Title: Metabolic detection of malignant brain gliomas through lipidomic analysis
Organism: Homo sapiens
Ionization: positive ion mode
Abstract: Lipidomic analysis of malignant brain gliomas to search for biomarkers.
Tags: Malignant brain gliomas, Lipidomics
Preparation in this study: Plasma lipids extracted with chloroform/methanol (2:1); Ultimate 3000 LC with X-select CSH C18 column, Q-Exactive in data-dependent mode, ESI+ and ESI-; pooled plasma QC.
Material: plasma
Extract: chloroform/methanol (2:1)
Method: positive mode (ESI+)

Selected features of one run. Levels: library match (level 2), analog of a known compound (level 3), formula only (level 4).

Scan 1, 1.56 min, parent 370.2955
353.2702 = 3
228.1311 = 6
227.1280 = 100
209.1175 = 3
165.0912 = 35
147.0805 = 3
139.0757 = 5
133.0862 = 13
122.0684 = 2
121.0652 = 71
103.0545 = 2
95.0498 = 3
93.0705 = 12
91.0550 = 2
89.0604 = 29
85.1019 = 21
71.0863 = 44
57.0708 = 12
Ion C21H40NO4+, likely [M+NH4]+ of C21H36O4; structure open. Confidence 0.97.
Chance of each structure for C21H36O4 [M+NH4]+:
- CCCCCCC(C)(C)c1ccc(OCCOCCOCCO)cc1: 29%
- none of these: 71%
Peak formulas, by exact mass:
- 57.0708 = C4H9+
- 71.0863 = C5H11+
- 85.1019 = C6H13+
- 93.0705 = C7H9+
- 121.0652 = C8H9O+
- 139.0757 = C8H11O2+
- 165.0912 = C10H13O2+
- 227.1280 = C12H19O4+

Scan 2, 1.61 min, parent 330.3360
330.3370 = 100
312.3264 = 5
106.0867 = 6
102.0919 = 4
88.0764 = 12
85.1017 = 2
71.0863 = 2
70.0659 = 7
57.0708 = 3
Composition C20H44NO2+; not identified further. Confidence 1.00.
Peak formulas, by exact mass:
- 57.0708 = C4H9+
- 71.0863 = C5H11+
- 85.1017 = C6H13+
- 312.3264 = C20H42NO+
- 330.3370 = precursor

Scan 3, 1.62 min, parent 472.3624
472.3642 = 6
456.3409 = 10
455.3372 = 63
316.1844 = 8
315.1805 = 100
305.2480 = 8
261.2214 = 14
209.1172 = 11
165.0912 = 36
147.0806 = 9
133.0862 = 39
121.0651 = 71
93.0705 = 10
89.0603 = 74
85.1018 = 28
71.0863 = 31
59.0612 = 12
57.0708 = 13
Ion C26H50NO6+, likely [M+NH4]+ of C26H46O6; structure open. Confidence 0.99.
Chance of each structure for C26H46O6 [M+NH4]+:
- CCCCCCCC(C)(C)c1ccc(OCCOCCOCCOCCOCCO)cc1 (in silico): 7%
- CCCCCCCCCCc1ccc(OCCOCCOCCOCCOCCO)cc1 (in silico): 6%
- none of these: 87%
Peak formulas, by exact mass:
- 57.0708 = C4H9+
- 71.0863 = C5H11+
- 85.1018 = C6H13+
- 93.0705 = C7H9+
- 121.0651 = C8H9O+
- 147.0806 = C10H11O+
- 165.0912 = C10H13O2+
- 315.1805 = C16H27O6+
- 455.3372 = C26H47O6+
- 472.3642 = precursor

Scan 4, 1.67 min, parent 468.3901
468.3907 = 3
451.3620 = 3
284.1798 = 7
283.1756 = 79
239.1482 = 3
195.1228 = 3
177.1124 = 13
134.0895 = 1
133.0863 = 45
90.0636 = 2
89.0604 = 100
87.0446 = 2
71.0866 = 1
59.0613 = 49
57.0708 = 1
Ion C24H54NO7+, likely [M+NH4]+ of C24H50O7; structure open. Confidence 0.98.
Chance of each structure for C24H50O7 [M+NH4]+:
- Hexaethylene glycol monododecyl ether, CCCCCCCCCCCCOCCOCCOCCOCCOCCOCCO: 18%
- CCCCCCCCCCC(C)OCCOCCOCCOCCOCCOCCO (in silico): 5%
- CC(C)CC(C)CC(CC(C)C)OCCOCCOCCOCCOCCOCCO: 4%
- none of these: 73%
Peak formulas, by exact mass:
- 283.1756 = C12H27O7+
- 468.3907 = precursor

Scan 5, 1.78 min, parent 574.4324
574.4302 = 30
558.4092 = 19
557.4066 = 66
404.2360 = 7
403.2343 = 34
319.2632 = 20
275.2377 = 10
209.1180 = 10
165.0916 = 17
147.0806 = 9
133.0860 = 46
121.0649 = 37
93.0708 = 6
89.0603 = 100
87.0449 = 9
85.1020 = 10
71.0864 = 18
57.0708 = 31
Ion C31H60NO8+, likely [M+NH4]+ of C31H56O8; structure open. Confidence 0.97.
Chance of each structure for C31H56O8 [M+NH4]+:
- CCCCCCCCCCCc1ccc(OCCOCCOCCOCCOCCOCCOCCO)cc1 (in silico): 15%
- none of these: 85%
Peak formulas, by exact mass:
- 57.0708 = C4H9+
- 71.0864 = C5H11+
- 85.1020 = C6H13+
- 87.0449 = C4H7O2+
- 93.0708 = C7H9+
- 121.0649 = C8H9O+
- 147.0806 = C10H11O+
- 165.0916 = C10H13O2+
- 209.1180 = C12H17O3+
- 275.2377 = C19H31O+
- 403.2343 = C20H35O8+
- 557.4066 = C31H57O8+
- 574.4302 = precursor

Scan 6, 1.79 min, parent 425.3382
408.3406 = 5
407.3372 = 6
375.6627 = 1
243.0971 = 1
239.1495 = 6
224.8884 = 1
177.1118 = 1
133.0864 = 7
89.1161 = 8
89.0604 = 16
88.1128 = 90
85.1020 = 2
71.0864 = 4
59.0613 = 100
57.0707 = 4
Formula only (level 4): C24H44N2O4, [M+H]+.
Peak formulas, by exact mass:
- 57.0707 = C4H9+
- 59.0613 = C2H7N2+
- 71.0864 = C5H11+
- 88.1128 = C5H14N+

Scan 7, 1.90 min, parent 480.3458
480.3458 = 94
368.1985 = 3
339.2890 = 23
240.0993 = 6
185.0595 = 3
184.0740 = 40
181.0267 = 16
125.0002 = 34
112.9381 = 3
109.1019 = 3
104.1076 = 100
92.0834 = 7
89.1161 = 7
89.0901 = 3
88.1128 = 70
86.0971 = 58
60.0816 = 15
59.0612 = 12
Ion C24H51NO6P+, likely [M+H]+ of C24H50NO6P; structure open. Confidence 0.90.
Peak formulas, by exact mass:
- 60.0816 = C3H10N+
- 86.0971 = C5H12N+
- 88.1128 = C5H14N+
- 104.1076 = C5H14NO+
- 125.0002 = C2H6O4P+
- 181.0267 = C5H10O5P+
- 184.0740 = C5H15NO4P+
- 480.3458 = precursor

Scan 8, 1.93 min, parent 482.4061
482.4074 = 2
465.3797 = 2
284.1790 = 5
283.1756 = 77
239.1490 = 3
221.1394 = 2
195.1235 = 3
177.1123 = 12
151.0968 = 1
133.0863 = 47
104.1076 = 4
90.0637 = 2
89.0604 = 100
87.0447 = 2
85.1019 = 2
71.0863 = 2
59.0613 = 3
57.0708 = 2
Ion C25H56NO7+, likely [M+NH4]+ of C25H52O7; structure open. Confidence 0.92.
Chance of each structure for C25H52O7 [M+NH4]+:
- CCCCCCCCCCCCCOCCOCCOCCOCCOCCOCCO: 28%
- CCCCCCCCCCCC(C)OCCOCCOCCOCCOCCOCCO (in silico): 6%
- none of these: 66%
Peak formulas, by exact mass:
- 283.1756 = C12H27O7+
- 482.4074 = precursor

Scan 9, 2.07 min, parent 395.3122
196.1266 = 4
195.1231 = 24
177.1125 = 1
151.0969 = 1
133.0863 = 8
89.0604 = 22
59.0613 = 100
Composition C19H43N2O6+; not identified further. Another ion of the same compound would help confirm this. Confidence 0.94.
Peak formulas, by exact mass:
- 59.0613 = C2H7N2+
- 89.0604 = C4H9O2+
- 133.0863 = C6H13O3+
- 195.1231 = C8H19O5+

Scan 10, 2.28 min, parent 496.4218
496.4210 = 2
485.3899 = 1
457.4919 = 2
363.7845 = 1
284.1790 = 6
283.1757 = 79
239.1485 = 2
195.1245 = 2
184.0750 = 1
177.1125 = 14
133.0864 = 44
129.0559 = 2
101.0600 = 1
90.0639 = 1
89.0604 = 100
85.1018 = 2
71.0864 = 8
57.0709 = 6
Ion C26H58NO7+, likely [M+NH4]+ of C26H54O7; structure open. Likely class: Organooxygen compounds. Confidence 0.91.
Chance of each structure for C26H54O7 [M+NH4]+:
- 3,6,9,12,15,18-Hexaoxadotriacontan-1-ol, CCCCCCCCCCCCCCOCCOCCOCCOCCOCCOCCO: 30%
- CCCCCCCCCCCCC(C)OCCOCCOCCOCCOCCOCCO (in silico): 7%
- none of these: 63%
Peak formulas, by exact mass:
- 57.0709 = C4H9+
- 71.0864 = C5H11+
- 283.1757 = C12H27O7+
- 496.4210 = precursor

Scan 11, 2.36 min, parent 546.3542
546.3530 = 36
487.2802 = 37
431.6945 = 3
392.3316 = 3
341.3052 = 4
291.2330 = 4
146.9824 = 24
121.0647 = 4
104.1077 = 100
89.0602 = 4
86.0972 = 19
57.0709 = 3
LPC 18:0, C26H54NO7P, [M+Na]+ (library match). The spectrum gives chain length, not branching or attachment site.
Peak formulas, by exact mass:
- 86.0972 = C5H12N+
- 104.1077 = C5H14NO+
- 121.0647 = C8H9O+
- 146.9824 = C2H5NaO4P+
- 291.2330 = C19H31O2+
- 487.2802 = C23H45NaO7P+
- 546.3530 = precursor

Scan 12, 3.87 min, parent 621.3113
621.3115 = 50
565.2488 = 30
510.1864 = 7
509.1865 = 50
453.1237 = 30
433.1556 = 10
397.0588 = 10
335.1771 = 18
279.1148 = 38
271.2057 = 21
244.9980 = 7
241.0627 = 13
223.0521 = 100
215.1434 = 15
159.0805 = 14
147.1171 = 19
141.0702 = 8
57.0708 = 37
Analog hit: Bis (2,4-di-tert-butylphenyl) pentaerythritol diphosphite | CC(C)(C)c1ccc(OP2OCC3(CO2)COP(Oc2ccc(C(C)(C)C)cc2C(C)(C)C)OC3)c(C(C)(C)C)c1 | [M+H]+ | delta +15.9949 | +O. Likely C33H50O7P2, observed as [M+H]+. Treat the relationship as a lead only.
Peak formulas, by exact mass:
- 57.0708 = C4H9+
- 141.0702 = C11H9+
- 147.1171 = C11H15+
- 159.0805 = C11H11O+
- 215.1434 = C15H19O+
- 223.0521 = C11H12O3P+
- 241.0627 = C11H14O4P+
- 279.1148 = C15H20O3P+
- 335.1771 = C12H33O6P2+
- 453.1237 = C21H27O7P2+
- 509.1865 = C25H35O7P2+
- 621.3115 = precursor

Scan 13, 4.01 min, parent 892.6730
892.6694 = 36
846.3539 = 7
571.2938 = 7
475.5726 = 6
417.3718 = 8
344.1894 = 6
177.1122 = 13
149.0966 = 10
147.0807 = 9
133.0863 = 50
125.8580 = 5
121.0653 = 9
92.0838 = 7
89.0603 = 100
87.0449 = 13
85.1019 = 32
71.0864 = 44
Ion C48H94NO13+, likely [M+NH4]+ of C48H90O13; structure open. Confidence 0.91.
Peak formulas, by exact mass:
- 71.0864 = C5H11+
- 85.1019 = C6H13+
- 87.0449 = C4H7O2+
- 121.0653 = C8H9O+
- 147.0807 = C10H11O+
- 149.0966 = C10H13O+
- 892.6694 = precursor

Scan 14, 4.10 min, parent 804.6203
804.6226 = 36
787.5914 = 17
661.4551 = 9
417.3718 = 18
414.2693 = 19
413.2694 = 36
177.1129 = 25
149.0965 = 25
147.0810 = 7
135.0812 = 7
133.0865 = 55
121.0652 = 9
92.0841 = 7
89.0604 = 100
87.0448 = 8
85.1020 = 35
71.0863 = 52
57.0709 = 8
Ion C44H86NO11+, likely [M+NH4]+ of C44H82O11; structure open. Confidence 0.92.
Chance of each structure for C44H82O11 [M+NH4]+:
- CCCCCCCCCCCCCCCCCCc1ccc(OCCOCCOCCOCCOCCOCCOCCOCCOCCOCCO)cc1: 44%
- none of these: 56%
Peak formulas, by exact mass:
- 57.0709 = C4H9+
- 71.0863 = C5H11+
- 85.1020 = C6H13+
- 87.0448 = C4H7O2+
- 121.0652 = C8H9O+
- 135.0812 = C9H11O+
- 147.0810 = C10H11O+
- 149.0965 = C10H13O+
- 413.2694 = C26H37O4+
- 661.4551 = C35H65O11+
- 804.6226 = precursor

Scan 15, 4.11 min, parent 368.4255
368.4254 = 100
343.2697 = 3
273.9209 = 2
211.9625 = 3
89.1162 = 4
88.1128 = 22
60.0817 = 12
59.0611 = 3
Composition C25H54N+; not identified further. Likely class: Organonitrogen compounds. Confidence 0.95.
Chance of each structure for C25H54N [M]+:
- docosyl(trimethyl)azanium, CCCCCCCCCCCCCCCCCCCCCC[N+](C)(C)C: 14%
- diethyl-icosyl-methylazanium, CCCCCCCCCCCCCCCCCCCC[N+](C)(CC)CC: 5%
- none of these: 81%
Peak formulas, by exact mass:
- 60.0817 = C3H10N+
- 88.1128 = C5H14N+
- 368.4254 = precursor

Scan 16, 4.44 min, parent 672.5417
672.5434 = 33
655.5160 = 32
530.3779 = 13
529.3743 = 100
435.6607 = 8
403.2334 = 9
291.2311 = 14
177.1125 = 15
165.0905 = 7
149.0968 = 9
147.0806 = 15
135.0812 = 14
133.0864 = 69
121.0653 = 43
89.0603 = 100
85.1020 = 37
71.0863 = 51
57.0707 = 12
Composition C38H74NO8+; not identified further. Confidence 0.99.
Peak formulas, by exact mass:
- 57.0707 = C4H9+
- 71.0863 = C5H11+
- 85.1020 = C6H13+
- 121.0653 = C8H9O+
- 135.0812 = C9H11O+
- 147.0806 = C10H11O+
- 149.0968 = C10H13O+
- 403.2334 = C20H35O8+
- 529.3743 = C29H53O8+
- 655.5160 = C38H71O8+
- 672.5434 = precursor

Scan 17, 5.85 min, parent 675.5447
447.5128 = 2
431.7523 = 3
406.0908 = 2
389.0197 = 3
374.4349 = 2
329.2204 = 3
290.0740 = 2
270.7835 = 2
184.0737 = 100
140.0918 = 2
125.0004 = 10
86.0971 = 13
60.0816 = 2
SM 32:1;O2, C37H75N2O6P, [M+H]+; sphingomyelin by its class-specific fragments. Only the total of carbons and double bonds is known.
Peak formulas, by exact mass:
- 86.0971 = C5H12N+
- 125.0004 = C2H6O4P+
- 184.0737 = C5H15NO4P+

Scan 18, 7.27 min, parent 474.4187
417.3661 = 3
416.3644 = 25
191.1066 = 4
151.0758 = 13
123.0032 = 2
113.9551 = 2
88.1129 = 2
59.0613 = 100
No annotation.

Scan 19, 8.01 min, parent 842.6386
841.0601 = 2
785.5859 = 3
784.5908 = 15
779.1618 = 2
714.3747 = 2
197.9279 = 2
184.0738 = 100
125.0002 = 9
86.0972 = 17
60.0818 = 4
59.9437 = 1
No confident match or formula.

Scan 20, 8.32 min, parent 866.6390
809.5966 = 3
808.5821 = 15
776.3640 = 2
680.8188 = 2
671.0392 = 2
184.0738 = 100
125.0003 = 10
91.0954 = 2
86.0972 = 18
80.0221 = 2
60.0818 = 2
No annotation.

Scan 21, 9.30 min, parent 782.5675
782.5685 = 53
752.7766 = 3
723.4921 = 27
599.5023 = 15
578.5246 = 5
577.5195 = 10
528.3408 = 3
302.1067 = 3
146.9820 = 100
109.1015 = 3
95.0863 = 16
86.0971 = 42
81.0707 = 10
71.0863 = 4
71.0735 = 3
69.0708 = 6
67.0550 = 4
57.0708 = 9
Lipid PC 34:1 (C42H82NO8P, [M+Na]+); chains and positions are not fixed. Confidence 0.91.
Peak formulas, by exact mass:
- 57.0708 = C4H9+
- 69.0708 = C5H9+
- 81.0707 = C6H9+
- 86.0971 = C5H12N+
- 95.0863 = C7H11+
- 146.9820 = C2H5NaO4P+
- 577.5195 = C35H70NaO4+
- 599.5023 = C37H68NaO4+
- 782.5685 = precursor

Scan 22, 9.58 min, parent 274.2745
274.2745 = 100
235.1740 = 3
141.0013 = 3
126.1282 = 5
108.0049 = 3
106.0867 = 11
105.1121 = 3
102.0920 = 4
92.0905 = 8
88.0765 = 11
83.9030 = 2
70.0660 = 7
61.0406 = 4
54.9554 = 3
Composition C16H36NO2+; not identified further. Confidence 0.99.
Chance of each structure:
- Palmitic acid, CCCCCCCCCCCCCCCC(=O)O as [M+NH4]+: 30%
- Lauryldiethanolamine, CCCCCCCCCCCCN(CCO)CCO as [M+H]+: 22%
- none of these: 48%
Peak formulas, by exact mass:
- 70.0660 = C4H8N+
- 88.0765 = C4H10NO+
- 102.0920 = C5H12NO+
- 106.0867 = C4H12NO2+
- 126.1282 = C8H16N+
- 274.2745 = precursor

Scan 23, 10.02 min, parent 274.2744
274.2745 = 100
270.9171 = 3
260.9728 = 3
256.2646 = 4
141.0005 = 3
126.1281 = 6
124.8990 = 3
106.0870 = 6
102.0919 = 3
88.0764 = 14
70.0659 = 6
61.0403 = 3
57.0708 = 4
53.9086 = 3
[M+H]+ of C16H35NO2. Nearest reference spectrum Lauryldiethanolamine, CCCCCCCCCCCCN(CCO)CCO; the fit is partial, so an isomer is as likely. Chain isomers are possible.
Peak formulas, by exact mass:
- 57.0708 = C4H9+
- 70.0659 = C4H8N+
- 88.0764 = C4H10NO+
- 102.0919 = C5H12NO+
- 106.0870 = C4H12NO2+
- 256.2646 = C16H34NO+
- 274.2745 = precursor

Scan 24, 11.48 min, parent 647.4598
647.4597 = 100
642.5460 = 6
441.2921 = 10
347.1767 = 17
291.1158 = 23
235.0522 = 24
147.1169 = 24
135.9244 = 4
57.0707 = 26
Ion C42H64O3P+, likely [M+H]+ of C42H63O3P; structure open. Confidence 0.94.
Chance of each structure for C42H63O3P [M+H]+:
- Irgafos 168, CC(C)(C)c1ccc(OP(Oc2ccc(C(C)(C)C)cc2C(C)(C)C)Oc2ccc(C(C)(C)C)cc2C(C)(C)C)c(C(C)(C)C)c1: 30%
- tris(3,5-ditert-butylphenyl) phosphite, CC(C)(C)c1cc(OP(Oc2cc(C(C)(C)C)cc(C(C)(C)C)c2)Oc2cc(C(C)(C)C)cc(C(C)(C)C)c2)cc(C(C)(C)C)c1: 7%
- none of these: 63%
Peak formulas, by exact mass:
- 57.0707 = C4H9+
- 147.1169 = C11H15+
- 235.0522 = C12H12O3P+
- 291.1158 = C16H20O3P+
- 647.4597 = precursor
